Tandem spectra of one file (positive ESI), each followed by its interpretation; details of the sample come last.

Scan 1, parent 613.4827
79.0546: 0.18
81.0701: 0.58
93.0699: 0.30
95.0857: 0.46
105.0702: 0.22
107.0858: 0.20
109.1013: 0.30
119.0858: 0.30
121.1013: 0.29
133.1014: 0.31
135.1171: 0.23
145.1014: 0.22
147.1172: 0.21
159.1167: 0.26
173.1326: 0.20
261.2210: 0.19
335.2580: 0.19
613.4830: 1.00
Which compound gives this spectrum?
C39H65O5+; most likely C39H64O5 as [M+H]+. No structure assigned. Class: Glycerolipids. Confidence 0.94. RT 6.1 min.
Assigned peaks: 613.4830 C39H65O5+ (precursor); 335.2580 C21H35O3+; 261.2210 C18H29O+; 173.1326 C13H17+; 159.1167 C12H15+; 147.1172 C11H15+; 145.1014 C11H13+; 135.1171 C10H15+; 133.1014 C10H13+; 121.1013 C9H13+; 119.0858 C9H11+; 109.1013 C8H13+; 107.0858 C8H11+; 105.0702 C8H9+; 95.0857 C7H11+; 93.0699 C7H9+; 81.0701 C6H9+; 79.0546 C6H7+

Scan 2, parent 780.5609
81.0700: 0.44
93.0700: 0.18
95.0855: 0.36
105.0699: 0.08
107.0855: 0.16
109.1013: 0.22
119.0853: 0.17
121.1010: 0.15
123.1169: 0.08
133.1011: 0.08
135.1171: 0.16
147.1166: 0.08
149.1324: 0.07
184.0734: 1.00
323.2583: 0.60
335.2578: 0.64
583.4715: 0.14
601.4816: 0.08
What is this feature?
Fragments are those of a monogalactosyldiacylglycerol. Mass fits MGDG 17:2_18:3, C44H74O10, as [M+NH4]+. RT 6.2 min.
Assigned peaks: 601.4816 C38H65O5+ loss of C6H13NO5; 583.4715 C38H63O4+ loss of C6H15NO6; 335.2578 C21H35O3+; 323.2583 C20H35O3+; 149.1324 C11H17+; 147.1166 C11H15+; 135.1171 C10H15+; 133.1011 C10H13+; 123.1169 C9H15+; 121.1010 C9H13+; 119.0853 C9H11+; 109.1013 C8H13+; 107.0855 C8H11+; 105.0699 C8H9+; 95.0855 C7H11+; 93.0700 C7H9+; 81.0700 C6H9+

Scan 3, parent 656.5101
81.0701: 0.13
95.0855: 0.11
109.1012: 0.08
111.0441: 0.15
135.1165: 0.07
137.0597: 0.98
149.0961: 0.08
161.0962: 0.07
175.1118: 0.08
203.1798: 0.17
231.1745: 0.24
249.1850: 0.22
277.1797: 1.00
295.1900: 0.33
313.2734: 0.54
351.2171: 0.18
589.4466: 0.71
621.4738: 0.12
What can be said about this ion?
C37H70NO8+; most likely C37H66O8 as [M+NH4]+. No structure assigned. Confidence 0.99. RT 6.2 min.
Assigned peaks: 621.4738 C37H65O7+ loss of H2O + NH3; 589.4466 C36H61O6+ loss of CH9NO2; 351.2171 C20H31O5+; 313.2734 C19H37O3+; 295.1900 C17H27O4+; 277.1797 C17H25O3+; 249.1850 C16H25O2+; 231.1745 C16H23O+; 203.1798 C15H23+; 175.1118 C12H15O+; 161.0962 C11H13O+; 149.0961 C10H13O+; 137.0597 C8H9O2+; 135.1165 C10H15+; 111.0441 C6H7O2+; 109.1012 C8H13+; 95.0855 C7H11+; 81.0701 C6H9+

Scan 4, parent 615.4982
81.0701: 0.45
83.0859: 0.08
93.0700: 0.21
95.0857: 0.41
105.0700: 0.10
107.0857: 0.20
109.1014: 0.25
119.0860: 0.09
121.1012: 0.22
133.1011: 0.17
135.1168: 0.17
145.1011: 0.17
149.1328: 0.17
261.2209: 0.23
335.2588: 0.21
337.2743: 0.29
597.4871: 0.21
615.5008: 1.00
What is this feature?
C39H67O5+; most likely C39H66O5 as [M+H]+. No structure assigned. Class: Glycerolipids. Confidence 0.93. RT 6.3 min.
Assigned peaks: 615.5008 C39H67O5+ (precursor); 597.4871 C39H65O4+ loss of H2O; 337.2743 C21H37O3+; 335.2588 C21H35O3+; 261.2209 C18H29O+; 149.1328 C11H17+; 145.1011 C11H13+; 135.1168 C10H15+; 133.1011 C10H13+; 121.1012 C9H13+; 119.0860 C9H11+; 109.1014 C8H13+; 107.0857 C8H11+; 105.0700 C8H9+; 95.0857 C7H11+; 93.0700 C7H9+; 83.0859 C6H11+; 81.0701 C6H9+

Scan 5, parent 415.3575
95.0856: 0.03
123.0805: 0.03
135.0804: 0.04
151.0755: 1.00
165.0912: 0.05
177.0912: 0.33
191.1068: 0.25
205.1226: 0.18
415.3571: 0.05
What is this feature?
Best ion formula, uncertain: C28H47O2+. Class: Prenol lipids. Confidence 0.87. RT 6.4 min.
Assigned peaks: 415.3571 C28H47O2+ (precursor); 205.1226 C13H17O2+; 191.1068 C12H15O2+; 177.0912 C11H13O2+; 165.0912 C10H13O2+; 151.0755 C9H11O2+; 135.0804 C9H11O+

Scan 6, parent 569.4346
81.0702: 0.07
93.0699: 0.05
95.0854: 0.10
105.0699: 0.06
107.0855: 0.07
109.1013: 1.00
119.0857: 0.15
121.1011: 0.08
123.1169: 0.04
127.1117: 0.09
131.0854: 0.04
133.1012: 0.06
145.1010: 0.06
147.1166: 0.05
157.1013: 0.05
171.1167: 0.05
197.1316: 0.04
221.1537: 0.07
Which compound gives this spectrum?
Ion formula C40H57O2+; adduct and structure open. Class: Prenol lipids. Confidence 1.00. RT 6.5 min.
Assigned peaks: 221.1537 C14H21O2+; 197.1316 C15H17+; 171.1167 C13H15+; 157.1013 C12H13+; 147.1166 C11H15+; 145.1010 C11H13+; 133.1012 C10H13+; 127.1117 C8H15O+; 123.1169 C9H15+; 121.1011 C9H13+; 119.0857 C9H11+; 109.1013 C8H13+; 107.0855 C8H11+; 105.0699 C8H9+; 95.0854 C7H11+; 93.0699 C7H9+; 81.0702 C6H9+

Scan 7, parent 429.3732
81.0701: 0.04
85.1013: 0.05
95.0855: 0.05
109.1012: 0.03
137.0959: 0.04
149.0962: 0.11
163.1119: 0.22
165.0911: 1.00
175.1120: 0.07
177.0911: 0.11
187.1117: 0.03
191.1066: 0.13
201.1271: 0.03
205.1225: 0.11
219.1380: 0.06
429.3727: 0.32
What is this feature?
Ion formula C29H49O2+; adduct and structure open. Class: Prenol lipids. Confidence 0.96. RT 6.5 min.
Assigned peaks: 429.3727 C29H49O2+ (precursor); 219.1380 C14H19O2+; 205.1225 C13H17O2+; 191.1066 C12H15O2+; 177.0911 C11H13O2+; 175.1120 C12H15O+; 165.0911 C10H13O2+; 163.1119 C11H15O+; 149.0962 C10H13O+; 95.0855 C7H11+; 85.1013 C6H13+; 81.0701 C6H9+

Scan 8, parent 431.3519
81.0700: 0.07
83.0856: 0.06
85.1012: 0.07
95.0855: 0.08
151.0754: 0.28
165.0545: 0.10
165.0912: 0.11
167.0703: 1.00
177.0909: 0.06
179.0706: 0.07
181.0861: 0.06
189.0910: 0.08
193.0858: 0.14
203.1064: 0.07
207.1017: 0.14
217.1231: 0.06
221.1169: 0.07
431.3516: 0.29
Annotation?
Ion formula C28H47O3+; adduct and structure open. Class: Prenol lipids. Confidence 0.99. RT 6.5 min.
Assigned peaks: 431.3516 C28H47O3+ (precursor); 221.1169 C13H17O3+; 217.1231 C14H17O2+; 207.1017 C12H15O3+; 203.1064 C13H15O2+; 193.0858 C11H13O3+; 189.0910 C12H13O2+; 181.0861 C10H13O3+; 179.0706 C10H11O3+; 177.0909 C11H13O2+; 167.0703 C9H11O3+; 165.0912 C10H13O2+; 165.0545 C9H9O3+; 151.0754 C9H11O2+; 95.0855 C7H11+; 85.1012 C6H13+; 83.0856 C6H11+; 81.0700 C6H9+

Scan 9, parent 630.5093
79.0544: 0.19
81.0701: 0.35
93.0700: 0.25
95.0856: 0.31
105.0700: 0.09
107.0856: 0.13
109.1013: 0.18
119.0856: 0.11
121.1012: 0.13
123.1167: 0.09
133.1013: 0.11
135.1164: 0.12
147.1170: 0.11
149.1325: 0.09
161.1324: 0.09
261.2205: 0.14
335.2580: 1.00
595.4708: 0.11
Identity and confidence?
Fragments are those of a diacylglycerol. Mass fits DG 18:3_18:3, C39H64O5, as [M+NH4]+. RT 6.6 min.
Assigned peaks: 595.4708 C39H63O4+ loss of H2O + NH3; 335.2580 C21H35O3+; 261.2205 C18H29O+; 161.1324 C12H17+; 149.1325 C11H17+; 147.1170 C11H15+; 135.1164 C10H15+; 133.1013 C10H13+; 123.1167 C9H15+; 121.1012 C9H13+; 119.0856 C9H11+; 109.1013 C8H13+; 107.0856 C8H11+; 105.0700 C8H9+; 95.0856 C7H11+; 93.0700 C7H9+; 81.0701 C6H9+; 79.0544 C6H7+

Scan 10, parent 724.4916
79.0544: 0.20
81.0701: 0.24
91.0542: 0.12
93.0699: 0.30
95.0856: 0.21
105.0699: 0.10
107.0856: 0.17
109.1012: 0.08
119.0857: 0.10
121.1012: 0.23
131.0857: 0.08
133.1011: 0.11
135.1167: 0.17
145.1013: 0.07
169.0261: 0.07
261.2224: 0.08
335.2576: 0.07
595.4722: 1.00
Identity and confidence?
Ion formula C38H72NNaO8P+; adduct and structure open. Another ion of the same compound would help confirm this. Confidence 0.95. RT 6.7 min.
Assigned peaks: 335.2576 C21H35O3+; 261.2224 C18H29O+; 145.1013 C11H13+; 135.1167 C10H15+; 133.1011 C10H13+; 131.0857 C10H11+; 121.1012 C9H13+; 119.0857 C9H11+; 109.1012 C8H13+; 107.0856 C8H11+; 105.0699 C8H9+; 95.0856 C7H11+; 93.0699 C7H9+; 91.0542 C7H7+; 81.0701 C6H9+; 79.0544 C6H7+

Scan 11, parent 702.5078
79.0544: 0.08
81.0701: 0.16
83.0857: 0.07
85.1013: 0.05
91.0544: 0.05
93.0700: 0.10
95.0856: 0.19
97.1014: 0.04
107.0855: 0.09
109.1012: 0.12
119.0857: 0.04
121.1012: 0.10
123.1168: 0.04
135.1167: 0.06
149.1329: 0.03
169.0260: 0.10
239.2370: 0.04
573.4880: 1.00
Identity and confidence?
Ion formula C38H73NO8P+; adduct and structure open. Class: Glycerophospholipids. Confidence 0.99. RT 6.8 min.
Assigned peaks: 573.4880 C37H65O4+ loss of CH8NO4P; 169.0260 C4H10O5P+; 135.1167 C10H15+; 121.1012 C9H13+; 109.1012 C8H13+; 107.0855 C8H11+; 95.0856 C7H11+; 93.0700 C7H9+; 91.0544 C7H7+; 85.1013 C6H13+; 83.0857 C6H11+; 81.0701 C6H9+; 79.0544 C6H7+

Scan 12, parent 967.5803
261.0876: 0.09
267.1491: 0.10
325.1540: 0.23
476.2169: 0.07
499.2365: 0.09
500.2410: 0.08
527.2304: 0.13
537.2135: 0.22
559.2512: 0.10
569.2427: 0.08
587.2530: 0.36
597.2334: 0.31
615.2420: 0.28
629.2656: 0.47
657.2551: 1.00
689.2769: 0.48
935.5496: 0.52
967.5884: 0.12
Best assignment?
No confident match or formula. RT 6.8 min.

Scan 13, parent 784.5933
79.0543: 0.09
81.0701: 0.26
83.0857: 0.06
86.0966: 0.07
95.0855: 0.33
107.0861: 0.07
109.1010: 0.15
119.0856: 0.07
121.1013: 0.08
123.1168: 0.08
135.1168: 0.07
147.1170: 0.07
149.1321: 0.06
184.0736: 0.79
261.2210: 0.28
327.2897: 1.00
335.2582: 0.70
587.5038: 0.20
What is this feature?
[M+NH4]+ of MGDG 17:0_18:3, C44H78O10 (rule-based lipid annotation). RT 6.9 min.
Assigned peaks: 587.5038 C38H67O4+ loss of C6H15NO6; 335.2582 C21H35O3+; 327.2897 C20H39O3+; 261.2210 C18H29O+; 149.1321 C11H17+; 147.1170 C11H15+; 135.1168 C10H15+; 123.1168 C9H15+; 121.1013 C9H13+; 119.0856 C9H11+; 109.1010 C8H13+; 107.0861 C8H11+; 95.0855 C7H11+; 83.0857 C6H11+; 81.0701 C6H9+; 79.0543 C6H7+

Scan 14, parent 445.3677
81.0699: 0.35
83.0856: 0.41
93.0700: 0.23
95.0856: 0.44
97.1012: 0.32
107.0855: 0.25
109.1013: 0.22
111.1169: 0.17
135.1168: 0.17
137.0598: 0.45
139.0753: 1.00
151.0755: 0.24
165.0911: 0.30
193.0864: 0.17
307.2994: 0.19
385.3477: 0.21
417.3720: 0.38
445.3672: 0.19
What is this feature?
Ion formula C29H49O3+; adduct and structure open. Confidence 0.98. RT 6.9 min.
Assigned peaks: 445.3672 C29H49O3+ (precursor); 417.3720 C28H49O2+ loss of CO; 385.3477 C27H45O+ loss of C2H4O2; 307.2994 C21H39O+ loss of C8H10O2; 193.0864 C11H13O3+; 165.0911 C10H13O2+; 151.0755 C9H11O2+; 139.0753 C8H11O2+; 137.0598 C8H9O2+; 135.1168 C10H15+; 111.1169 C8H15+; 109.1013 C8H13+; 107.0855 C8H11+; 97.1012 C7H13+; 95.0856 C7H11+; 93.0700 C7H9+; 83.0856 C6H11+; 81.0699 C6H9+

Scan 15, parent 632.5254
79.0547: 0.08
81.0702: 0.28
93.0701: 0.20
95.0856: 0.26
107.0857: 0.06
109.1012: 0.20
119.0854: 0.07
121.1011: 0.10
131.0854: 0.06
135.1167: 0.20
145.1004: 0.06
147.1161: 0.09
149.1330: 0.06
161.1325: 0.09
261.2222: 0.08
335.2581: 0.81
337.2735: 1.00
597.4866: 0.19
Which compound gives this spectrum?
Lipid: DG 18:2_18:3 (C39H66O5, [M+NH4]+). RT 6.9 min.
Assigned peaks: 597.4866 C39H65O4+ loss of H2O + NH3; 337.2735 C21H37O3+; 335.2581 C21H35O3+; 261.2222 C18H29O+; 161.1325 C12H17+; 149.1330 C11H17+; 147.1161 C11H15+; 145.1004 C11H13+; 135.1167 C10H15+; 131.0854 C10H11+; 121.1011 C9H13+; 119.0854 C9H11+; 109.1012 C8H13+; 107.0857 C8H11+; 95.0856 C7H11+; 93.0701 C7H9+; 81.0702 C6H9+; 79.0547 C6H7+

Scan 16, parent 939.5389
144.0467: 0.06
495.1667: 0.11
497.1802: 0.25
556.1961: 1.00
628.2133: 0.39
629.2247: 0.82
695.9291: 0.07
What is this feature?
Not annotated. RT 7.1 min.

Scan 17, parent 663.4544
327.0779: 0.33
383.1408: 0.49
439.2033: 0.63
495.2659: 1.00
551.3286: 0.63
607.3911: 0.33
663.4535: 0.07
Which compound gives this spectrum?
Tris(2,4-di-tert-butylphenyl)phosphate, C42H63O4P, [M+H]+, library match (level 2). SMILES C(C)(C)(C)c1ccc(OP(=O)(Oc2ccc(C(C)(C)C)cc2C(C)(C)C)Oc2ccc(C(C)(C)C)cc2C(C)(C)C)c(C(C)(C)C)c1. Class: Organic acids and derivatives > Organic phosphoric acids and derivatives. RT 7.6 min.
Assigned peaks: 663.4535 C42H64O4P+ (precursor); 607.3911 C38H56O4P+ loss of C4H8; 551.3286 C34H48O4P+ loss of C8H16; 495.2659 C30H40O4P+ loss of C12H24; 439.2033 C26H32O4P+; 383.1408 C22H24O4P+

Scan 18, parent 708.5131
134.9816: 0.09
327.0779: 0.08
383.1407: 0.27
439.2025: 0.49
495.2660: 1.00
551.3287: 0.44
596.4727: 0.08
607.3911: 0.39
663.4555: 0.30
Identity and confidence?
Not annotated. RT 7.6 min.

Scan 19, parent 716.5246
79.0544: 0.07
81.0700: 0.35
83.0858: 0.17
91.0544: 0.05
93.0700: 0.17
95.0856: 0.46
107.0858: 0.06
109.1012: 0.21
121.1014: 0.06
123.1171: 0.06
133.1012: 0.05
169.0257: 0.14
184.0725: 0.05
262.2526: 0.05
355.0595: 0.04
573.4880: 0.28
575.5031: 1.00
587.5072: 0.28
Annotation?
Fragments are those of a phosphatidylethanolamine. Mass fits PE 34:2, C39H74NO8P, as [M+H]+. RT 7.7 min.
Assigned peaks: 575.5031 C37H67O4+ loss of C2H8NO4P; 573.4880 C37H65O4+ loss of C2H10NO4P; 262.2526 C18H32N+; 169.0257 C4H10O5P+; 133.1012 C10H13+; 123.1171 C9H15+; 121.1014 C9H13+; 109.1012 C8H13+; 107.0858 C8H11+; 95.0856 C7H11+; 93.0700 C7H9+; 91.0544 C7H7+; 83.0858 C6H11+; 81.0700 C6H9+; 79.0544 C6H7+

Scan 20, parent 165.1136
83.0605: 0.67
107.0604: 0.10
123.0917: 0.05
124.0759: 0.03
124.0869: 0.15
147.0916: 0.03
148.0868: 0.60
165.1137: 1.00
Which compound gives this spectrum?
Ion formula C8H13N4+; adduct and structure open. Confidence 1.00. RT 7.7 min.
Assigned peaks: 165.1137 C8H13N4+ (precursor); 148.0868 C8H10N3+ loss of NH3; 124.0869 C6H10N3+ loss of C2H3N; 123.0917 C7H11N2+ loss of CH2N2; 107.0604 C6H7N2+ loss of C2H6N2; 83.0605 C4H7N2+ loss of C4H6N2

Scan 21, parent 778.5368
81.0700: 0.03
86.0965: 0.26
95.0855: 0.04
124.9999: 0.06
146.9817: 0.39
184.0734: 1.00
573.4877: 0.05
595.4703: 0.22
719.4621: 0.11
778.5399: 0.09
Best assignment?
Ion formula C42H78NNaO8P+; adduct and structure open. Class: Glycerophospholipids. Confidence 0.97. RT 7.7 min.
Assigned peaks: 778.5399 C42H78NNaO8P+ (precursor); 719.4621 C39H69NaO8P+ loss of C3H9N; 146.9817 C2H5NaO4P+; 86.0965 C5H12N+

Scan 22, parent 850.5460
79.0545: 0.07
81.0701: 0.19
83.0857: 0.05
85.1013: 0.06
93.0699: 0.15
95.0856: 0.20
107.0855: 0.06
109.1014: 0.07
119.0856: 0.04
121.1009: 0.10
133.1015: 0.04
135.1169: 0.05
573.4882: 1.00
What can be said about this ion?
[M+NH4]+ of PI 34:3, C43H77O13P (rule-based lipid annotation). RT 7.7 min.
Assigned peaks: 573.4882 C37H65O4+; 135.1169 C10H15+; 133.1015 C10H13+; 121.1009 C9H13+; 119.0856 C9H11+; 109.1014 C8H13+; 107.0855 C8H11+; 95.0856 C7H11+; 93.0699 C7H9+; 85.1013 C6H13+; 83.0857 C6H11+; 81.0701 C6H9+; 79.0545 C6H7+

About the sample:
Sample origin: Cucumis melo (melon)
Instrument: Q Exactive
Treatment: untreated control
Time: 5 days
Material: leaves
Data set: bacterized leaves
